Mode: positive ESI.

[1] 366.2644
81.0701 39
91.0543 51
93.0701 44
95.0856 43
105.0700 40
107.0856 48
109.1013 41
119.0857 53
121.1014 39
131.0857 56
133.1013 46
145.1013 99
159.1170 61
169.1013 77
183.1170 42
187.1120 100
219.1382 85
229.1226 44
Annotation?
C21H36NO4+; most likely C21H32O4 as [M+NH4]+. No structure assigned. Retention 10.0 min.
Peaks:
  219.1382 C14H19O2+ loss of C7H17NO2
  187.1120 C13H15O+ loss of C8H21NO3
  183.1170 C14H15+ loss of C7H21NO4
  169.1013 C13H13+ loss of C8H23NO4
  159.1170 C12H15+
  131.0857 C10H11+
  119.0857 C9H11+
  109.1013 C8H13+
  107.0856 C8H11+
  105.0700 C8H9+
  95.0856 C7H11+
  93.0701 C7H9+
  91.0543 C7H7+
  81.0701 C6H9+

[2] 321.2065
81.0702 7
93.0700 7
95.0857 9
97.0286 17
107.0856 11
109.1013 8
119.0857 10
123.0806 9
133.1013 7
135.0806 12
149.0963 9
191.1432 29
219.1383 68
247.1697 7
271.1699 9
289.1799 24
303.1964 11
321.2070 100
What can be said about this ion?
Composition C19H29O4+; not identified further. Retention 10.0 min.
Peaks:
  321.2070 C19H29O4+ (precursor)
  303.1964 C19H27O3+ loss of H2O
  289.1799 C18H25O3+ loss of CH4O
  271.1699 C18H23O2+ loss of CH6O2
  247.1697 C16H23O2+ loss of C3H6O2
  219.1383 C14H19O2+ loss of C5H10O2
  191.1432 C13H19O+ loss of C6H10O3
  149.0963 C10H13O+ loss of C9H16O3
  135.0806 C9H11O+ loss of C10H18O3
  123.0806 C8H11O+ loss of C11H18O3
  119.0857 C9H11+
  109.1013 C8H13+
  107.0856 C8H11+
  97.0286 C5H5O2+
  95.0857 C7H11+
  93.0700 C7H9+
  81.0702 C6H9+

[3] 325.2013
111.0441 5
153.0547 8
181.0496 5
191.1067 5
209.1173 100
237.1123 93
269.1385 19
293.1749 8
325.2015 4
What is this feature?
Ion formula probably C18H29O5+. Retention 10.0 min.
Peaks:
  325.2015 C18H29O5+ (precursor)
  293.1749 C17H25O4+ loss of CH4O
  269.1385 C14H21O5+ loss of C4H8
  237.1123 C13H17O4+ loss of C5H12O
  209.1173 C12H17O3+ loss of C6H12O2
  191.1067 C12H15O2+ loss of C6H14O3
  181.0496 C9H9O4+ loss of C9H20O
  153.0547 C8H9O3+ loss of C10H20O2
  111.0441 C6H7O2+

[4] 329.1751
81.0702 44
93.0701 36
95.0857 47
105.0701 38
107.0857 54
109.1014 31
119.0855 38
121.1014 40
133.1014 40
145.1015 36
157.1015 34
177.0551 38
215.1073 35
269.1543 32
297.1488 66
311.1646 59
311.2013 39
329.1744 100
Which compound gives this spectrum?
Composition C20H25O4+; not identified further. Retention 10.0 min.
Peaks:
  329.1744 C20H25O4+ (precursor)
  311.1646 C20H23O3+ loss of H2O
  297.1488 C19H21O3+ loss of CH4O
  269.1543 C18H21O2+ loss of C2H4O2
  215.1073 C14H15O2+ loss of C6H10O2
  177.0551 C10H9O3+ loss of C10H16O
  157.1015 C12H13+ loss of C8H12O4
  119.0855 C9H11+
  109.1014 C8H13+
  107.0857 C8H11+
  105.0701 C8H9+
  95.0857 C7H11+
  93.0701 C7H9+
  81.0702 C6H9+

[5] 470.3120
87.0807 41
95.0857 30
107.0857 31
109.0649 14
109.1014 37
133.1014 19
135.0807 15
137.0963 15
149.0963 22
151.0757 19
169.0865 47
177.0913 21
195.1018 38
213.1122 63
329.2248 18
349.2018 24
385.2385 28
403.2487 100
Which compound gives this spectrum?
C25H44NO7+; most likely C25H40O7 as [M+NH4]+. No structure assigned. Retention 10.0 min.
Peaks:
  403.2487 C24H35O5+ loss of CH9NO2
  385.2385 C24H33O4+ loss of CH11NO3
  213.1122 C11H17O4+
  195.1018 C11H15O3+
  177.0913 C11H13O2+
  169.0865 C9H13O3+
  151.0757 C9H11O2+
  149.0963 C10H13O+
  137.0963 C9H13O+
  135.0807 C9H11O+
  109.1014 C8H13+
  109.0649 C7H9O+
  107.0857 C8H11+
  95.0857 C7H11+
  87.0807 C5H11O+

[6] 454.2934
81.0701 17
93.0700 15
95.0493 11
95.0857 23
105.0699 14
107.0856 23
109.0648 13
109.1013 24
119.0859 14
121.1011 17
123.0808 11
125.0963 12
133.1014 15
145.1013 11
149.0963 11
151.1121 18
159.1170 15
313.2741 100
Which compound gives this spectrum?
LPE 16:0, C21H44NO7P, [M+H]+; lysophosphatidylethanolamine by its class-specific fragments. Branching and the place of the chain on the backbone are not determined. Retention 10.0 min.
Peaks:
  313.2741 C19H37O3+ loss of C2H8NO4P
  159.1170 C12H15+
  151.1121 C10H15O+
  149.0963 C10H13O+
  125.0963 C8H13O+
  123.0808 C8H11O+
  119.0859 C9H11+
  109.1013 C8H13+
  109.0648 C7H9O+
  107.0856 C8H11+
  105.0699 C8H9+
  95.0857 C7H11+
  95.0493 C6H7O+
  93.0700 C7H9+
  81.0701 C6H9+

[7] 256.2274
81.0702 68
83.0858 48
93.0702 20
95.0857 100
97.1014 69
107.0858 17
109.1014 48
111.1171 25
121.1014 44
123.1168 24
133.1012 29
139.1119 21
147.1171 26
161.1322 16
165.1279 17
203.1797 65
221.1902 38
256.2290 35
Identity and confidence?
Composition C15H30NO2+; not identified further. Retention 10.1 min.
Peaks:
  256.2290 C15H30NO2+ (precursor)
  221.1902 C15H25O+ loss of H2O + NH3
  203.1797 C15H23+ loss of 2 H2O + NH3
  161.1322 C12H17+ loss of C3H13NO2
  139.1119 C9H15O+ loss of C6H15NO
  123.1168 C9H15+ loss of C6H15NO2
  111.1171 C8H15+ loss of C7H15NO2
  109.1014 C8H13+ loss of C7H17NO2
  107.0858 C8H11+ loss of C7H19NO2
  97.1014 C7H13+ loss of C8H17NO2
  95.0857 C7H11+ loss of C8H19NO2
  93.0702 C7H9+ loss of C8H21NO2
  83.0858 C6H11+ loss of C9H19NO2
  81.0702 C6H9+ loss of C9H21NO2

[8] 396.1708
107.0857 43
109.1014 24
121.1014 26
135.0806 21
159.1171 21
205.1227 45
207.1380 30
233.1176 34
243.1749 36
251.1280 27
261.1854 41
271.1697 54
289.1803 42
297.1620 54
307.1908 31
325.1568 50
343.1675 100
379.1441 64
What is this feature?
Composition C18H32Cl2NO4+; not identified further. Retention 10.1 min.
Peaks:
  379.1441 C18H29Cl2O4+ loss of NH3
  297.1620 C17H26ClO2+ loss of CH6ClNO2
  261.1854 C17H25O2+ loss of CH7Cl2NO2
  243.1749 C17H23O+ loss of CH9Cl2NO3
  207.1380 C13H19O2+ loss of C5H13Cl2NO2
  205.1227 C13H17O2+ loss of C5H15Cl2NO2
  159.1171 C12H15+
  135.0806 C9H11O+
  109.1014 C8H13+
  107.0857 C8H11+

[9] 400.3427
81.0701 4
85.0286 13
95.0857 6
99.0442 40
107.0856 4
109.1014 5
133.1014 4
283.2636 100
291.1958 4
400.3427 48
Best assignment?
Composition C23H46NO4+; not identified further. Retention 10.1 min.
Peaks:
  400.3427 C23H46NO4+ (precursor)
  283.2636 C18H35O2+ loss of C5H11NO2
  109.1014 C8H13+
  107.0856 C8H11+
  99.0442 C5H7O2+
  95.0857 C7H11+
  85.0286 C4H5O2+
  81.0701 C6H9+

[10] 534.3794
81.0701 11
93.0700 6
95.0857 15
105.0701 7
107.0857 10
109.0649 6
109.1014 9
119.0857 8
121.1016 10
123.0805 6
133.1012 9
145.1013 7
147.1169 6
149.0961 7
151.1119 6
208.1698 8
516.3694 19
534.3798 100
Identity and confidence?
Composition C31H52NO6+; not identified further. Retention 10.1 min.
Peaks:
  534.3798 C31H52NO6+ (precursor)
  516.3694 C31H50NO5+ loss of H2O
  208.1698 C13H22NO+
  151.1119 C10H15O+
  149.0961 C10H13O+
  147.1169 C11H15+
  123.0805 C8H11O+
  119.0857 C9H11+
  109.1014 C8H13+
  109.0649 C7H9O+
  107.0857 C8H11+
  105.0701 C8H9+
  95.0857 C7H11+
  93.0700 C7H9+
  81.0701 C6H9+

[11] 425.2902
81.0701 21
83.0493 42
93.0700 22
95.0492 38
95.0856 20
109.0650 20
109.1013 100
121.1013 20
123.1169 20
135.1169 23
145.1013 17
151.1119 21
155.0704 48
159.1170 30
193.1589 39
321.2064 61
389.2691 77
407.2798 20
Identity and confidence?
Composition C24H41O6+; not identified further. Retention 10.1 min.
Peaks:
  407.2798 C24H39O5+ loss of H2O
  389.2691 C24H37O4+ loss of 2 H2O
  321.2064 C19H29O4+ loss of C5H12O2
  193.1589 C13H21O+
  159.1170 C12H15+
  155.0704 C8H11O3+
  151.1119 C10H15O+
  135.1169 C10H15+
  123.1169 C9H15+
  109.1013 C8H13+
  109.0650 C7H9O+
  95.0856 C7H11+
  95.0492 C6H7O+
  93.0700 C7H9+
  83.0493 C5H7O+
  81.0701 C6H9+

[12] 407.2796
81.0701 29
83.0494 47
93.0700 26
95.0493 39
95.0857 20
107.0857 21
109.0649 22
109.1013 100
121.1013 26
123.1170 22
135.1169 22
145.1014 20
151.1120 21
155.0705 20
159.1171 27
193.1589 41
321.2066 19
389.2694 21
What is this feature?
Composition C24H39O5+; not identified further. Retention 10.1 min.
Peaks:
  389.2694 C24H37O4+ loss of H2O
  321.2066 C19H29O4+ loss of C5H10O
  193.1589 C13H21O+
  159.1171 C12H15+
  155.0705 C8H11O3+
  151.1120 C10H15O+
  135.1169 C10H15+
  123.1170 C9H15+
  109.1013 C8H13+
  109.0649 C7H9O+
  107.0857 C8H11+
  95.0857 C7H11+
  95.0493 C6H7O+
  93.0700 C7H9+
  83.0494 C5H7O+
  81.0701 C6H9+

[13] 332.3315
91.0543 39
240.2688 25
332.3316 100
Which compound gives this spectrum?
Composition C23H42N+; not identified further. Class: Benzene and substituted derivatives. Retention 10.1 min.
Peaks:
  332.3316 C23H42N+ (precursor)
  240.2688 C16H34N+ loss of C7H8
  91.0543 C7H7+

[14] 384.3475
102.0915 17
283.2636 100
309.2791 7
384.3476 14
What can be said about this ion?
Ion formula probably C23H46NO3+. Retention 10.2 min.
Peaks:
  384.3476 C23H46NO3+ (precursor)
  309.2791 C20H37O2+ loss of C3H9NO
  283.2636 C18H35O2+ loss of C5H11NO
  102.0915 C5H12NO+
Structure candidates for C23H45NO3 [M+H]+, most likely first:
  0.10 2-[2-hydroxyethyl(methyl)amino]ethyl (Z)-octadec-9-enoate, CCCCCCCCC=CCCCCCCCC(=O)OCCN(C)CCO
  0.03 Serinolamide A, CCCCCCCCCCCCCC=CCCC(=O)N(C)C(CO)COC
  0.87 other

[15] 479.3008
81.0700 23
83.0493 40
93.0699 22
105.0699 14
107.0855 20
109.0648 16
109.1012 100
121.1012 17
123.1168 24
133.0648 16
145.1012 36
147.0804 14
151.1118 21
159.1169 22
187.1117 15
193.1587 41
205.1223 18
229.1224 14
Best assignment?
Composition C27H43O7+; not identified further. Retention 10.2 min.
Peaks:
  229.1224 C15H17O2+
  205.1223 C13H17O2+
  193.1587 C13H21O+
  187.1117 C13H15O+
  159.1169 C12H15+
  151.1118 C10H15O+
  147.0804 C10H11O+
  133.0648 C9H9O+
  123.1168 C9H15+
  109.1012 C8H13+
  109.0648 C7H9O+
  107.0855 C8H11+
  105.0699 C8H9+
  93.0699 C7H9+
  83.0493 C5H7O+
  81.0700 C6H9+

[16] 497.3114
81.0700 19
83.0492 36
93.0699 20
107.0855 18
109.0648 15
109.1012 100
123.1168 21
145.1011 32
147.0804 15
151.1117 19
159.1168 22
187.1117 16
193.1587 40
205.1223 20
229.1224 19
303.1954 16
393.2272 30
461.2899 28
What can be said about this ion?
Composition C27H45O8+; not identified further. Retention 10.2 min.
Peaks:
  461.2899 C27H41O6+ loss of 2 H2O
  393.2272 C22H33O6+ loss of C5H12O2
  303.1954 C19H27O3+ loss of C8H18O5
  229.1224 C15H17O2+
  205.1223 C13H17O2+
  193.1587 C13H21O+
  187.1117 C13H15O+
  159.1168 C12H15+
  151.1117 C10H15O+
  147.0804 C10H11O+
  123.1168 C9H15+
  109.1012 C8H13+
  109.0648 C7H9O+
  107.0855 C8H11+
  93.0699 C7H9+
  83.0492 C5H7O+
  81.0700 C6H9+

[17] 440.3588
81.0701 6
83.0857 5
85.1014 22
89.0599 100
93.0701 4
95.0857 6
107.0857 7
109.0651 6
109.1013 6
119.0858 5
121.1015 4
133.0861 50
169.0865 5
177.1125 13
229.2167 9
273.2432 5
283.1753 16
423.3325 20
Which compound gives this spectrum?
C22H50NO7+; most likely C22H46O7 as [M+NH4]+. No structure assigned. Retention 10.2 min.
Peaks:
  423.3325 C22H47O7+ loss of NH3
  283.1753 C12H27O7+ loss of C10H23N
  229.2167 C14H29O2+
  177.1125 C8H17O4+
  169.0865 C9H13O3+
  119.0858 C9H11+
  109.1013 C8H13+
  109.0651 C7H9O+
  107.0857 C8H11+
  95.0857 C7H11+
  93.0701 C7H9+
  89.0599 C4H9O2+
  85.1014 C6H13+
  83.0857 C6H11+
  81.0701 C6H9+
Structure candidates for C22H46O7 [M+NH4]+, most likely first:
  0.44 CCCCCCCCCCOCCOCCOCCOCCOCCOCCO
  0.05 CC(C)CCCCCCCOCCOCCOCCOCCOCCOCCO
  0.51 other

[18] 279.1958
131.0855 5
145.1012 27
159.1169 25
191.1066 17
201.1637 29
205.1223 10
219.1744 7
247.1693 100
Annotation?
Composition C17H27O3+; not identified further. Retention 10.2 min.
Peaks:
  247.1693 C16H23O2+ loss of CH4O
  219.1744 C15H23O+ loss of C2H4O2
  205.1223 C13H17O2+ loss of C4H10O
  201.1637 C15H21+ loss of C2H6O3
  191.1066 C12H15O2+ loss of C5H12O
  159.1169 C12H15+ loss of C5H12O3
  131.0855 C10H11+ loss of C7H16O3

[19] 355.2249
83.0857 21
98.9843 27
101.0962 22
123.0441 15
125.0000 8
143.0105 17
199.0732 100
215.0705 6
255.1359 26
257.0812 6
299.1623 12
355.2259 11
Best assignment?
C16H36O6P+; most likely C16H35O6P as [M+H]+. No structure assigned. Class: Organic phosphoric acids and derivatives. Retention 10.3 min.
Peaks:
  355.2259 C16H36O6P+ (precursor)
  299.1623 C12H28O6P+ loss of C4H8
  255.1359 C10H24O5P+ loss of C6H12O
  199.0732 C6H16O5P+ loss of C10H20O
  143.0105 C2H8O5P+
  125.0000 C2H6O4P+
  123.0441 C7H7O2+
  101.0962 C6H13O+
  98.9843 H4O4P+
  83.0857 C6H11+
Structure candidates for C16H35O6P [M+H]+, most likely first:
  0.22 CCCCOCCOP(=O)(OCCCC)OCCOCCCC (in silico)
  0.78 other

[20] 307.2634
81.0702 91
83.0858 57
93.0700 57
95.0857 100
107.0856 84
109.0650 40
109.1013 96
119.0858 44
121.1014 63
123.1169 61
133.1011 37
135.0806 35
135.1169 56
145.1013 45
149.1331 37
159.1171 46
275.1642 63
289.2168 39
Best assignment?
Composition C20H35O2+; not identified further. Retention 10.3 min.
Peaks:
  159.1171 C12H15+ loss of C8H20O2
  149.1331 C11H17+ loss of C9H18O2
  135.1169 C10H15+ loss of C10H20O2
  135.0806 C9H11O+ loss of C11H24O
  123.1169 C9H15+ loss of C11H20O2
  119.0858 C9H11+ loss of C11H24O2
  109.1013 C8H13+ loss of C12H22O2
  109.0650 C7H9O+ loss of C13H26O
  107.0856 C8H11+
  95.0857 C7H11+
  93.0700 C7H9+
  83.0858 C6H11+
  81.0702 C6H9+

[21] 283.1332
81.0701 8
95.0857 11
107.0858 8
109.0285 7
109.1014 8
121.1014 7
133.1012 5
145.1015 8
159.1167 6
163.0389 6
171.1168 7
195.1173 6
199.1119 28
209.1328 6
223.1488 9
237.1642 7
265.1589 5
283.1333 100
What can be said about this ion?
Composition C18H19O3+; not identified further. Retention 10.3 min.
Peaks:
  283.1333 C18H19O3+ (precursor)
  209.1328 C16H17+ loss of C2H2O3
  199.1119 C14H15O+ loss of C4H4O2
  195.1173 C15H15+ loss of C3H4O3
  171.1168 C13H15+ loss of C5H4O3
  163.0389 C9H7O3+ loss of C9H12
  159.1167 C12H15+ loss of C6H4O3
  109.1014 C8H13+ loss of C10H6O3
  109.0285 C6H5O2+ loss of C12H14O
  107.0858 C8H11+ loss of C10H8O3
  95.0857 C7H11+ loss of C11H8O3
  81.0701 C6H9+

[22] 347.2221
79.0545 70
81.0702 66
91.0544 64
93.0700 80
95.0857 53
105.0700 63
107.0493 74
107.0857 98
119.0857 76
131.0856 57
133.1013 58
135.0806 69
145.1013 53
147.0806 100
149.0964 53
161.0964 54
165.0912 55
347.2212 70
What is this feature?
C21H31O4+; most likely C21H30O4 as [M+H]+. No structure assigned. Retention 10.3 min.
Peaks:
  347.2212 C21H31O4+ (precursor)
  165.0912 C10H13O2+ loss of C11H18O2
  161.0964 C11H13O+ loss of C10H18O3
  149.0964 C10H13O+ loss of C11H18O3
  147.0806 C10H11O+
  135.0806 C9H11O+
  131.0856 C10H11+
  119.0857 C9H11+
  107.0857 C8H11+
  107.0493 C7H7O+
  105.0700 C8H9+
  95.0857 C7H11+
  93.0700 C7H9+
  91.0544 C7H7+
  81.0702 C6H9+
  79.0545 C6H7+

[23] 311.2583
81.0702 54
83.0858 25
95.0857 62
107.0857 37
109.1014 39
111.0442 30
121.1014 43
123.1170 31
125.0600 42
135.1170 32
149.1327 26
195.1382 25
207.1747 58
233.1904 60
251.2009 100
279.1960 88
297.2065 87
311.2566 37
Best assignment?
Composition C19H35O3+; not identified further. May be an in-source fragment. Retention 10.3 min.
Peaks:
  311.2566 C19H35O3+ (precursor)
  251.2009 C16H27O2+ loss of C3H8O
  233.1904 C16H25O+ loss of C3H10O2
  207.1747 C14H23O+ loss of C5H12O2
  195.1382 C12H19O2+ loss of C7H16O
  149.1327 C11H17+ loss of C8H18O3
  135.1170 C10H15+ loss of C9H20O3
  125.0600 C7H9O2+ loss of C12H26O
  123.1170 C9H15+ loss of C10H20O3
  111.0442 C6H7O2+
  109.1014 C8H13+
  107.0857 C8H11+
  95.0857 C7H11+
  83.0858 C6H11+
  81.0702 C6H9+

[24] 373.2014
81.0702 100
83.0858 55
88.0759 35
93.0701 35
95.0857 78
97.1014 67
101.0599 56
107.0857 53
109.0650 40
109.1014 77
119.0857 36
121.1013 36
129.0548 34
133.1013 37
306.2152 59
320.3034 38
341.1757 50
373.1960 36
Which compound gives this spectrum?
Composition C22H29O5+; not identified further. Retention 10.4 min.
Peaks:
  341.1757 C21H25O4+ loss of CH4O
  129.0548 C6H9O3+
  119.0857 C9H11+
  109.1014 C8H13+
  109.0650 C7H9O+
  107.0857 C8H11+
  101.0599 C5H9O2+
  97.1014 C7H13+
  95.0857 C7H11+
  93.0701 C7H9+
  83.0858 C6H11+
  81.0702 C6H9+

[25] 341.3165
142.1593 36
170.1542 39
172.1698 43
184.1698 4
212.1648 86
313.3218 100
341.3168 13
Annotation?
C20H41N2O2+; most likely C20H40N2O2 as [M+H]+. No structure assigned. Retention 10.4 min.
Peaks:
  341.3168 C20H41N2O2+ (precursor)
  313.3218 C19H41N2O+ loss of CO
  212.1648 C12H22NO2+ loss of C8H19N
  184.1698 C11H22NO+ loss of C9H19NO
  172.1698 C10H22NO+ loss of C10H19NO
  170.1542 C10H20NO+ loss of C10H21NO
  142.1593 C9H20N+ loss of C11H21NO2

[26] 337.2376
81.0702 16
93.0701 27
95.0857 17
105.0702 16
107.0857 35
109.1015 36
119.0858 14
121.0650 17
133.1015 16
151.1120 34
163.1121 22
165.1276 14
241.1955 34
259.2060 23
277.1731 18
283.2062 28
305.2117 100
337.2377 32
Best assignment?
Composition C20H33O4+; not identified further. Retention 10.4 min.
Peaks:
  337.2377 C20H33O4+ (precursor)
  305.2117 C19H29O3+ loss of CH4O
  283.2062 C20H27O+ loss of 3 H2O
  259.2060 C18H27O+ loss of C2H6O3
  241.1955 C18H25+ loss of C2H8O4
  165.1276 C11H17O+ loss of C9H16O3
  163.1121 C11H15O+ loss of C9H18O3
  151.1120 C10H15O+ loss of C10H18O3
  121.0650 C8H9O+
  119.0858 C9H11+
  109.1015 C8H13+
  107.0857 C8H11+
  105.0702 C8H9+
  95.0857 C7H11+
  93.0701 C7H9+
  81.0702 C6H9+

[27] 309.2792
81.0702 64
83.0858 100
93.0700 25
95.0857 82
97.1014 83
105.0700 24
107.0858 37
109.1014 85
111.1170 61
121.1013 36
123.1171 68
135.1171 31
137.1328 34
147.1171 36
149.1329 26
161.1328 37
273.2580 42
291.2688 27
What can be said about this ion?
Composition C20H37O2+; not identified further. Retention 10.4 min.
Peaks:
  291.2688 C20H35O+ loss of H2O
  273.2580 C20H33+ loss of 2 H2O
  161.1328 C12H17+ loss of C8H20O2
  149.1329 C11H17+ loss of C9H20O2
  147.1171 C11H15+ loss of C9H22O2
  137.1328 C10H17+ loss of C10H20O2
  135.1171 C10H15+ loss of C10H22O2
  123.1171 C9H15+ loss of C11H22O2
  111.1170 C8H15+ loss of C12H22O2
  109.1014 C8H13+
  107.0858 C8H11+
  105.0700 C8H9+
  97.1014 C7H13+
  95.0857 C7H11+
  93.0700 C7H9+
  83.0858 C6H11+
  81.0702 C6H9+

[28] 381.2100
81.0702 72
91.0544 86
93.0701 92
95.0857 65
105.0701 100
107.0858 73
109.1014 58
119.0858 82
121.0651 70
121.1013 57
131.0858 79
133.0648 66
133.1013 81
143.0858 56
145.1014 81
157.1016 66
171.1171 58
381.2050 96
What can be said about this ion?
Unassigned. Retention 10.4 min.

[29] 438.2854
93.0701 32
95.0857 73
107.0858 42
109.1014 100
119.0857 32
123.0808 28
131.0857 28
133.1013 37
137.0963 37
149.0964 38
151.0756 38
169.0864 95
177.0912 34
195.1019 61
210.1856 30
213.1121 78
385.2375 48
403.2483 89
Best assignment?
Composition C24H40NO6+; not identified further. Retention 10.4 min.
Peaks:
  403.2483 C24H35O5+ loss of H2O + NH3
  385.2375 C24H33O4+ loss of 2 H2O + NH3
  213.1121 C11H17O4+
  210.1856 C13H24NO+
  195.1019 C11H15O3+
  177.0912 C11H13O2+
  169.0864 C9H13O3+
  151.0756 C9H11O2+
  149.0964 C10H13O+
  137.0963 C9H13O+
  131.0857 C10H11+
  123.0808 C8H11O+
  119.0857 C9H11+
  109.1014 C8H13+
  107.0858 C8H11+
  95.0857 C7H11+
  93.0701 C7H9+

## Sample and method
Source given for the study: Ocean Environmental Samples
Acquired on: Q Exactive
Study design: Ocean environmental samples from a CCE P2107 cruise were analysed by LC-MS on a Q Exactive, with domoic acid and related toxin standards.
Method: Q Exactive
Setting: ocean, CCE P2107 cruise
Data set: 220420 CCEP2107JA EnvMetabOrbi
MassIVE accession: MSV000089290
